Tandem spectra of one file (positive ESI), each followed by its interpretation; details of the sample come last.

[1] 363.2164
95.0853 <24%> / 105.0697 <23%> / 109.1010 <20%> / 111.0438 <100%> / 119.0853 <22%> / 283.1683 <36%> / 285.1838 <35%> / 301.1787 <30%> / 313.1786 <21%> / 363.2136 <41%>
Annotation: Composition C21H31O5+; not identified further. tR 522 s.
Peak formulas, by exact mass: 95.0853 C7H11+ | 105.0697 C8H9+ | 109.1010 C8H13+ | 111.0438 C6H7O2+ | 119.0853 C9H11+ | 283.1683 C19H23O2+ (C2H8O3 lost) | 285.1838 C19H25O2+ (C2H6O3 lost) | 301.1787 C19H25O3+ (C2H6O2 lost) | 313.1786 C20H25O3+ (CH6O2 lost) | 363.2136 C21H31O5+ (precursor)

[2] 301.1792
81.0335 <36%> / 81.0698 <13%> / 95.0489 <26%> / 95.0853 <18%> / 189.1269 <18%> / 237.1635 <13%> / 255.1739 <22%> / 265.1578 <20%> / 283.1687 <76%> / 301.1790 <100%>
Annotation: Composition C19H25O3+; not identified further. tR 523 s.
Peak formulas, by exact mass: 81.0335 C5H5O+ | 81.0698 C6H9+ | 95.0489 C6H7O+ | 95.0853 C7H11+ | 189.1269 C13H17O+ (C6H8O2 lost) | 237.1635 C18H21+ (CH2O2 + H2O lost) | 255.1739 C18H23O+ (CH2O2 lost) | 265.1578 C19H21O+ (2 H2O lost) | 283.1687 C19H23O2+ (H2O lost) | 301.1790 C19H25O3+ (precursor)

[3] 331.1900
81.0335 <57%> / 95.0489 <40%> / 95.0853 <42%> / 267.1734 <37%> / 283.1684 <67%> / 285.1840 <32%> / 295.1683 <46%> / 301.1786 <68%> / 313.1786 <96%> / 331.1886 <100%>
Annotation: Composition C20H27O4+; not identified further. tR 523 s.
Peak formulas, by exact mass: 81.0335 C5H5O+ | 95.0489 C6H7O+ | 95.0853 C7H11+ | 267.1734 C19H23O+ (CH2O2 + H2O lost) | 283.1684 C19H23O2+ (CH4O2 lost) | 285.1840 C19H25O2+ (CH2O2 lost) | 295.1683 C20H23O2+ (2 H2O lost) | 301.1786 C19H25O3+ (CH2O lost) | 313.1786 C20H25O3+ (H2O lost) | 331.1886 C20H27O4+ (precursor)

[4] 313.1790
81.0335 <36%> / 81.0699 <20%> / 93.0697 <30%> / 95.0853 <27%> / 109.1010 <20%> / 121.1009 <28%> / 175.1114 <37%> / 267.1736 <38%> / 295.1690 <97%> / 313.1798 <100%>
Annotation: Composition C20H25O3+; not identified further. Co-elutes with scan 1, which gives this ion as a fragment: possibly formed in the source. tR 524 s.
Peak formulas, by exact mass: 81.0335 C5H5O+ | 81.0699 C6H9+ | 93.0697 C7H9+ | 95.0853 C7H11+ | 109.1010 C8H13+ | 175.1114 C12H15O+ (C8H10O2 lost) | 267.1736 C19H23O+ (CH2O2 lost) | 295.1690 C20H23O2+ (H2O lost) | 313.1798 C20H25O3+ (precursor)

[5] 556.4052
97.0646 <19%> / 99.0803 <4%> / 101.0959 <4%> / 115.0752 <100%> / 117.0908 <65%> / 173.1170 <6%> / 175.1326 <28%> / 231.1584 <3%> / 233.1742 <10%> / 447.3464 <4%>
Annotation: Ion C27H58NO10+, likely [M+NH4]+ of C27H54O10; structure open. tR 525 s.
Peak formulas, by exact mass: 97.0646 C6H9O+ | 101.0959 C6H13O+ | 115.0752 C6H11O2+ | 117.0908 C6H13O2+ | 173.1170 C9H17O3+ | 175.1326 C9H19O3+ | 233.1742 C12H25O4+

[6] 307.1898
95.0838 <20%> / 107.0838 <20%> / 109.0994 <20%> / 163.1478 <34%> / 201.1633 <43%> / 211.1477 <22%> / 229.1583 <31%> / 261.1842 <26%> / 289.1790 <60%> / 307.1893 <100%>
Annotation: Composition C18H27O4+; not identified further. tR 527 s.
Peak formulas, by exact mass: 163.1478 C12H19+ (C6H8O4 lost) | 201.1633 C15H21+ (C3H6O4 lost) | 211.1477 C16H19+ (C2H8O4 lost) | 229.1583 C16H21O+ (C2H6O3 lost) | 261.1842 C17H25O2+ (CH2O2 lost) | 289.1790 C18H25O3+ (H2O lost) | 307.1893 C18H27O4+ (precursor)

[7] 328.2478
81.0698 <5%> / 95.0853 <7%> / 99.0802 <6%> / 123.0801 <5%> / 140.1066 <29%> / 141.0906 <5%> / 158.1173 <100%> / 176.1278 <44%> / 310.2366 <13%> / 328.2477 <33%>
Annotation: Level 3: C18H33NO4 | [M+H]+ | CC(C)CC1NC(=O)CCCCCCCC(C)OC(=O)CC1O or isomer. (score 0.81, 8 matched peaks). tR 528 s.
Peak formulas, by exact mass: 123.0801 C8H11O+ | 140.1066 C8H14NO+ (C10H20O3 lost) | 158.1173 C8H16NO2+ (C10H18O2 lost) | 176.1278 C8H18NO3+ (C10H16O lost) | 310.2366 C18H32NO3+ (H2O lost) | 328.2477 C18H34NO4+ (precursor)

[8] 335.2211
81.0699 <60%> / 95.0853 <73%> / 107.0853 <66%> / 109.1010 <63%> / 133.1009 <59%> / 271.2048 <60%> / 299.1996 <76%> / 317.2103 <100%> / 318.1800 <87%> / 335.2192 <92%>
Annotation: Composition C20H31O4+; not identified further. tR 528 s.
Peak formulas, by exact mass: 81.0699 C6H9+ | 95.0853 C7H11+ | 107.0853 C8H11+ | 109.1010 C8H13+ | 271.2048 C19H27O+ (CH2O2 + H2O lost) | 299.1996 C20H27O2+ (2 H2O lost) | 317.2103 C20H29O3+ (H2O lost) | 335.2192 C20H31O4+ (precursor)

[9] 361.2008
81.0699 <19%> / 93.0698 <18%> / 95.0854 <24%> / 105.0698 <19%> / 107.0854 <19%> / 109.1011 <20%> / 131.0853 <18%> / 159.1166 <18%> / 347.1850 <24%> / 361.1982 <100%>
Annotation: Composition C21H29O5+; not identified further. tR 530 s.
Peak formulas, by exact mass: 81.0699 C6H9+ | 93.0698 C7H9+ | 95.0854 C7H11+ | 105.0698 C8H9+ | 107.0854 C8H11+ | 109.1011 C8H13+ | 131.0853 C10H11+ | 347.1850 C20H27O5+ (CH2 lost) | 361.1982 C21H29O5+ (precursor)

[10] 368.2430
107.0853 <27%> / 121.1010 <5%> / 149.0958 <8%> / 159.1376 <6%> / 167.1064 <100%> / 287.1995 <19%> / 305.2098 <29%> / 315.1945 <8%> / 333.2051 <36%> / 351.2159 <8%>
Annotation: Composition C20H34NO5+; not identified further. tR 530 s.
Peak formulas, by exact mass: 107.0853 C8H11+ | 149.0958 C10H13O+ | 159.1376 C9H19O2+ | 167.1064 C10H15O2+ | 287.1995 C19H27O2+ (CH7NO3 lost) | 305.2098 C19H29O3+ (CH5NO2 lost) | 315.1945 C20H27O3+ (2 H2O + NH3 lost) | 333.2051 C20H29O4+ (H2O + NH3 lost) | 351.2159 C20H31O5+ (NH3 lost)

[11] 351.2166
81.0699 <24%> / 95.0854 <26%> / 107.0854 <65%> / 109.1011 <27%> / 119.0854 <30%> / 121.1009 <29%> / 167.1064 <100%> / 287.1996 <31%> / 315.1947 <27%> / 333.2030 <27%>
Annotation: Composition C20H31O5+; not identified further. tR 531 s.
Peak formulas, by exact mass: 81.0699 C6H9+ | 95.0854 C7H11+ | 107.0854 C8H11+ | 109.1011 C8H13+ | 119.0854 C9H11+ | 167.1064 C10H15O2+ (C10H16O3 lost) | 287.1996 C19H27O2+ (CH2O2 + H2O lost) | 315.1947 C20H27O3+ (2 H2O lost)

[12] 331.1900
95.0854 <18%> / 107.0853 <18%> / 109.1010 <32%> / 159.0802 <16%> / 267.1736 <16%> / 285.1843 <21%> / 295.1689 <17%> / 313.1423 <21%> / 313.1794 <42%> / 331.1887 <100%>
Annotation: Composition C20H27O4+; not identified further. tR 532 s.
Peak formulas, by exact mass: 95.0854 C7H11+ | 107.0853 C8H11+ | 109.1010 C8H13+ | 159.0802 C11H11O+ (C9H16O3 lost) | 267.1736 C19H23O+ (CH2O2 + H2O lost) | 285.1843 C19H25O2+ (CH2O2 lost) | 295.1689 C20H23O2+ (2 H2O lost) | 313.1794 C20H25O3+ (H2O lost) | 331.1887 C20H27O4+ (precursor)

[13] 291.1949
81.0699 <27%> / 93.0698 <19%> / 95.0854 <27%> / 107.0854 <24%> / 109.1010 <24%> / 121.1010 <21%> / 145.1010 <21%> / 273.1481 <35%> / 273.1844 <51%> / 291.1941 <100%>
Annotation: Composition C18H27O3+; not identified further. tR 537 s.
Peak formulas, by exact mass: 81.0699 C6H9+ | 93.0698 C7H9+ (C11H18O3 lost) | 95.0854 C7H11+ (C11H16O3 lost) | 107.0854 C8H11+ (C10H16O3 lost) | 109.1010 C8H13+ (C10H14O3 lost) | 273.1844 C18H25O2+ (H2O lost) | 291.1941 C18H27O3+ (precursor)

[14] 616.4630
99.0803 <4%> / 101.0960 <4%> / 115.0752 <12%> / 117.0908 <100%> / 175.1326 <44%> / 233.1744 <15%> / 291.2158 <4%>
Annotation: [M+NH4]+ of C30H62O11: PPG (10), CC(O)COC(C)COC(C)COC(C)COC(C)COC(C)COC(C)COC(C)COC(C)COC(C)CO, or an isomer much like it. Class: Organooxygen compounds. tR 540 s.
Peak formulas, by exact mass: 99.0803 C6H11O+ | 115.0752 C6H11O2+ | 117.0908 C6H13O2+ | 175.1326 C9H19O3+ | 233.1744 C12H25O4+
Ranked candidates for C30H62O11 [M+NH4]+: PPG (10), CC(O)COC(C)COC(C)COC(C)COC(C)COC(C)COC(C)COC(C)COC(C)COC(C)CO (0.48) | CC(O)COC(C)COC(C)COC(C)COC(C)COCC(C)OCC(C)OCC(C)OCC(C)OCC(C)O (0.10) | none of these (0.42)

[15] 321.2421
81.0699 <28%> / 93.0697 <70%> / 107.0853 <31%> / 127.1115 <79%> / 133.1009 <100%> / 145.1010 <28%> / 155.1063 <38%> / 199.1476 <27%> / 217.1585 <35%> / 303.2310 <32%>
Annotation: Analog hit: FA 18:4 | [M+H]+ | delta +44.0262 | +C2H4O. Likely C20H32O3, observed as [M+H]+. The link is tentative. tR 541 s.
Peak formulas, by exact mass: 81.0699 C6H9+ | 93.0697 C7H9+ | 107.0853 C8H11+ | 127.1115 C8H15O+ (C12H18O2 lost) | 155.1063 C9H15O2+ (C11H18O lost) | 217.1585 C15H21O+ (C5H12O2 lost) | 303.2310 C20H31O2+ (H2O lost)

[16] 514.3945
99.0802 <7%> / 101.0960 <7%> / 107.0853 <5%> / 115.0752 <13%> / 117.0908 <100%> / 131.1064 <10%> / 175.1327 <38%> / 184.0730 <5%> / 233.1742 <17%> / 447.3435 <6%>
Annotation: Ion C25H56NO9+, likely [M+NH4]+ of C25H52O9; structure open. Class: Organooxygen compounds. tR 543 s.
Peak formulas, by exact mass: 99.0802 C6H11O+ | 101.0960 C6H13O+ | 107.0853 C8H11+ | 115.0752 C6H11O2+ | 117.0908 C6H13O2+ | 131.1064 C7H15O2+ | 175.1327 C9H19O3+ | 233.1742 C12H25O4+

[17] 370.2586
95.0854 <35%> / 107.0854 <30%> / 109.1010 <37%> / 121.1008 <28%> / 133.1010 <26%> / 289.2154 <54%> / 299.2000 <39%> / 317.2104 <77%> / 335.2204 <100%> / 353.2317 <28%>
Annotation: Ion C20H36NO5+, likely [M+NH4]+ of C20H32O5; structure open. tR 543 s.
Peak formulas, by exact mass: 95.0854 C7H11+ | 107.0854 C8H11+ | 109.1010 C8H13+ | 289.2154 C19H29O2+ (CH7NO3 lost) | 299.2000 C20H27O2+ (H9NO3 lost) | 317.2104 C20H29O3+ (2 H2O + NH3 lost) | 335.2204 C20H31O4+ (H2O + NH3 lost) | 353.2317 C20H33O5+ (NH3 lost)

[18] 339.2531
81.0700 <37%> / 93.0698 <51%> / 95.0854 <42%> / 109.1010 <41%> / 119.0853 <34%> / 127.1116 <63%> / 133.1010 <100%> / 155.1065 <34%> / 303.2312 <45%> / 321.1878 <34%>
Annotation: Composition C20H35O4+; not identified further. tR 544 s.
Peak formulas, by exact mass: 81.0700 C6H9+ | 93.0698 C7H9+ | 95.0854 C7H11+ | 109.1010 C8H13+ | 119.0853 C9H11+ | 127.1116 C8H15O+ | 155.1065 C9H15O2+ (C11H20O2 lost) | 303.2312 C20H31O2+ (2 H2O lost)

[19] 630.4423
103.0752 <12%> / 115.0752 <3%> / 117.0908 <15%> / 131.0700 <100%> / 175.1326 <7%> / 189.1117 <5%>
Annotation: Ion C30H64NO12+, likely [M+NH4]+ of C30H60O12; structure open. tR 546 s.
Peak formulas, by exact mass: 103.0752 C5H11O2+ | 117.0908 C6H13O2+ | 131.0700 C6H11O3+ | 175.1326 C9H19O3+ | 189.1117 C9H17O4+
Ranked candidates for C30H60O12 [M+NH4]+: CC(O)COC(C)COC(C)COC(C)COC(C)COC(C)COC(C)COC(C)COC(C)COC(C)C(=O)O (in silico) (0.09) | CC(O)COC(C)COC(C)COC(C)COC(C)COC(C)COC(C)COC(C)COC(C)COCCC(=O)O (0.06) | none of these (0.85)

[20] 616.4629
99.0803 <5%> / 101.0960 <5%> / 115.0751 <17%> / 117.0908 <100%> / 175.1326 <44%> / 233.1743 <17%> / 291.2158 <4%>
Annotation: [M+NH4]+ of C30H62O11: PPG (10), CC(O)COC(C)COC(C)COC(C)COC(C)COC(C)COC(C)COC(C)COC(C)COC(C)CO, or an isomer much like it. Class: Organooxygen compounds. tR 547 s.
Peak formulas, by exact mass: 99.0803 C6H11O+ | 101.0960 C6H13O+ | 115.0751 C6H11O2+ | 117.0908 C6H13O2+ | 175.1326 C9H19O3+ | 233.1743 C12H25O4+ | 291.2158 C15H31O5+
Ranked candidates for C30H62O11 [M+NH4]+: PPG (10), CC(O)COC(C)COC(C)COC(C)COC(C)COC(C)COC(C)COC(C)COC(C)COC(C)CO (0.48) | CC(O)COC(C)COC(C)COC(C)COC(C)COCC(C)OCC(C)OCC(C)OCC(C)OCC(C)O (0.10) | none of these (0.42)
